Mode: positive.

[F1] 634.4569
s [> 33 %]	634.4521 [C33H64NO10+ precursor], 133.0867 [C6H13O3+], 71.0857 [C5H11+], 617.4307, 90.0639
m [8–33 %]	89.0610, 241.1001 [C19H13+], 618.4212 [C32H60NO10+ (CH4 lost)], 575.2171, 240.0847, 175.0983 [C11H13NO+•], 291.2311 [C19H31O2+]
w [≤ 8 %]	119.0481 [C8H7O+], 219.1298
Interpretation: Composition C33H64NO10+; not identified further. Likely class: Benzene and substituted derivatives. Confidence 0.99. Retention 3.3 min.

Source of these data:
MS platform: 6560 Q-TOF LC/MS
Study design: Untargeted LC-HRMS lipidomics platform applied to zebrafish liver tissue.
Sample: run type: pooled QC
Data set: Lipidomics of zebrafish liver tissues
